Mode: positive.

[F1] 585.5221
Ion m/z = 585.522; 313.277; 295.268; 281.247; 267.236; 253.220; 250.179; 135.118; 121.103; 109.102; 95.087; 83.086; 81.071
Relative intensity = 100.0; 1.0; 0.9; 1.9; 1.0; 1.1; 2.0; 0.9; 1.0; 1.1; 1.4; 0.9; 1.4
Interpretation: Not annotated. Retention time: 8.6 min.

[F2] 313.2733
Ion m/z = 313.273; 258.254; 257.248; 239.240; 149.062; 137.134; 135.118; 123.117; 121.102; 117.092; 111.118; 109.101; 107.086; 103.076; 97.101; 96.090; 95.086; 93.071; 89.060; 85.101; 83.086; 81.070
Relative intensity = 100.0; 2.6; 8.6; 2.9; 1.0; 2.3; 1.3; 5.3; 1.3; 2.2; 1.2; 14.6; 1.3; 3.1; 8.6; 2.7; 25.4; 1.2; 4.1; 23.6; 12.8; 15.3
ion = precursor; -; C16H33O2+; -; -; -; -; -; -; -; C8H15+; C8H13+; C8H11+; C5H11O2+; C7H13+; -; C7H11+; C7H9+; -; C6H13+; C6H11+; C6H9+
Interpretation: Ion formula C19H37O3+; adduct and structure open. Class: Glycerolipids. Confidence 1.00. Retention time: 7.9 min.

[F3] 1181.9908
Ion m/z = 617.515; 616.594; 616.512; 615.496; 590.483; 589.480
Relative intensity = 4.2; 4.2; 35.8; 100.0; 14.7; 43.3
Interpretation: No confident match or formula. Retention time: 8.1 min.

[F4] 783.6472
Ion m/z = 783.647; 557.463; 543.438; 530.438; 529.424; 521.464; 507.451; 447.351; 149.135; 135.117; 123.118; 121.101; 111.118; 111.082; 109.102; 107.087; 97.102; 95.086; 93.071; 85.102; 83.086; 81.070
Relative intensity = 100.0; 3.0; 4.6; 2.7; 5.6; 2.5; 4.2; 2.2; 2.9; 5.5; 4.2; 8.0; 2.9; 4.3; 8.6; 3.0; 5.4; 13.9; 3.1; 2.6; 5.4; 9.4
ion = precursor; -; C33H60NaO4+; -; -; -; -; -; -; -; -; -; C8H15+; -; -; -; C7H13+; C7H11+; C7H9+; C6H13+; C6H11+; C6H9+
Interpretation: Tentative composition C48H88NaO6+. Retention time: 8.5 min.

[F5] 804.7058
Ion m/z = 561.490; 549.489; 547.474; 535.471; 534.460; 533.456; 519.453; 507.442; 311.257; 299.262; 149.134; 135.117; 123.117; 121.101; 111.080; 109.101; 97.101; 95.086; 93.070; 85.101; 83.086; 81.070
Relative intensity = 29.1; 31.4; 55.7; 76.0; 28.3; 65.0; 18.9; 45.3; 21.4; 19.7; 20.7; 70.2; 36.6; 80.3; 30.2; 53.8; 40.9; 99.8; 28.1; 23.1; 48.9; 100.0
ion = C36H65O4+; C35H65O4+; C35H63O4+; C34H63O4+; -; C34H61O4+; -; C32H59O4+; C19H35O3+; C21H33N+•; -; -; -; -; C7H11O+; C8H13+; C7H13+; C7H11+; C7H9+; C6H13+; C6H11+; C6H9+
Interpretation: Lipid: TG 47:3 (C50H90O6, [M+NH4]+). Retention time: 8.8 min.

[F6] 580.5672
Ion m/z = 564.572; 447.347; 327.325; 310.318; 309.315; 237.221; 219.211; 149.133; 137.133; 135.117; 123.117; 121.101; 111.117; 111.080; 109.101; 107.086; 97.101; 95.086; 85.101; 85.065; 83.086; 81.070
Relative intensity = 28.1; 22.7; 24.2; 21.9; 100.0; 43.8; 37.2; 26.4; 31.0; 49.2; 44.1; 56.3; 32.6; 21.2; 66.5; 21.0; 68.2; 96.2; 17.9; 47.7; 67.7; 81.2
ion = -; -; C21H43O2+; -; C21H41O+; C16H29O+; C16H27+; -; C10H17+; -; -; -; C8H15+; C7H11O+; C8H13+; C8H11+; C7H13+; C7H11+; C6H13+; C5H9O+; C6H11+; C6H9+
Interpretation: Ion C37H74NO3+; neutral C37H73NO3, RDBE 2; structure open. Retention time: 8.3 min.

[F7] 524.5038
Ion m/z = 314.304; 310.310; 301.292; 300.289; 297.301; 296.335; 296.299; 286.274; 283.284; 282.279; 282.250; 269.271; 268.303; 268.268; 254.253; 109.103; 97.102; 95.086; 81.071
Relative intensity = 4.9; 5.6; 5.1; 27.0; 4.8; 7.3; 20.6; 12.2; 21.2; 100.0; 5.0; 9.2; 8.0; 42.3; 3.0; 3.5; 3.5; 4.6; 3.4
ion = C19H40NO2+; C20H40NO+; -; C18H38NO2+; -; -; -; C17H36NO2+; -; C18H36NO+; -; -; -; -; -; -; -; C7H11+; -
Interpretation: Ion formula C33H66NO3+; adduct and structure open. Another ion of the same compound would help confirm this. Confidence 0.91. Retention time: 8.4 min.

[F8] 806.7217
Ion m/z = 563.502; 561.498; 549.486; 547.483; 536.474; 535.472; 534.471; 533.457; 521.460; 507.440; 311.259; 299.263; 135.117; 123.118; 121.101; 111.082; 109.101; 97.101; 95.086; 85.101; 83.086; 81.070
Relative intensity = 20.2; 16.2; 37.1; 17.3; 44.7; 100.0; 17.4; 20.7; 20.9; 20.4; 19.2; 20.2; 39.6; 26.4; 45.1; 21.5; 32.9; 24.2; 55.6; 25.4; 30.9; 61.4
ion = C36H67O4+; -; C35H65O4+; -; -; C34H63O4+; C30H64NO6+; C34H61O4+; -; C32H59O4+; C19H35O3+; -; -; -; -; -; C8H13+; C7H13+; C7H11+; C6H13+; C6H11+; C6H9+
Interpretation: Level 3: TG 47:2 | C50H92O6 | [M+NH4]+. Retention time: 8.7 min.

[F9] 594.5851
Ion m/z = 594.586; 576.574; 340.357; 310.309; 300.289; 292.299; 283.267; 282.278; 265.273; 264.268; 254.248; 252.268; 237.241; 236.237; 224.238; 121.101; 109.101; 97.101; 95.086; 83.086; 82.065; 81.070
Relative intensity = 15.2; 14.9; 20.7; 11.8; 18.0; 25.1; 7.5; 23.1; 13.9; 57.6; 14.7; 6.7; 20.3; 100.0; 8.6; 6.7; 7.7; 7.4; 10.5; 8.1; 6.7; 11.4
ion = precursor; C38H74NO2+; C22H46NO+; -; C18H38NO2+; C20H38N+; -; C18H36NO+; -; C18H34N+; C16H32NO+; C17H34N+; -; C16H30N+; C15H30N+; -; C8H13+; C7H13+; C7H11+; C6H11+; C5H8N+; C6H9+
Interpretation: Lipid: Cer 38:1;O2 (C38H75NO3, [M+H]+). Retention time: 8.1 min.

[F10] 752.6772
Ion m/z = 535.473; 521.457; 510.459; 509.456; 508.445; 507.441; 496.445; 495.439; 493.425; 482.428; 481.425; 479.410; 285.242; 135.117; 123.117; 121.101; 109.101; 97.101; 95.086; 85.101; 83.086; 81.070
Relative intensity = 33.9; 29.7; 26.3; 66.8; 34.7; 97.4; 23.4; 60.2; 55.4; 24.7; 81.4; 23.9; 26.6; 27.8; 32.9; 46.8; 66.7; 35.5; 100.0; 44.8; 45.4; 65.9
ion = C34H63O4+; C33H61O4+; -; C32H61O4+; -; C32H59O4+; -; C31H59O4+; C31H57O4+; -; C30H57O4+; C30H55O4+; C17H33O3+; -; -; -; C8H13+; C7H13+; C7H11+; C6H13+; C6H11+; C6H9+
Interpretation: Level 3: TG 43:1 | C46H86O6 | [M+NH4]+. Retention time: 8.5 min.

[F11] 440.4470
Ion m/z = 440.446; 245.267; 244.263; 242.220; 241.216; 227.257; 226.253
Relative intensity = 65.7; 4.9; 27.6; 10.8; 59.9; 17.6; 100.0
ion = precursor; -; C15H34NO+; -; C15H29O2+; -; C15H32N+
Interpretation: Ion C28H58NO2+, likely [M+H]+ of C28H57NO2; structure open. Class: Fatty Acyls. Confidence 0.91. Retention time: 7.8 min.

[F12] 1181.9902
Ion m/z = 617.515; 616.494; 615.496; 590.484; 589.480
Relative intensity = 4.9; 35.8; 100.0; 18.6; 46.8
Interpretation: No annotation. Retention time: 8.2 min.

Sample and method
Instrument: Q Exactive
Preparation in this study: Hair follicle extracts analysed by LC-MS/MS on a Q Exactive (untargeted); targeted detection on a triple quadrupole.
Run type: standard
Project: hair follicles propimycin detection
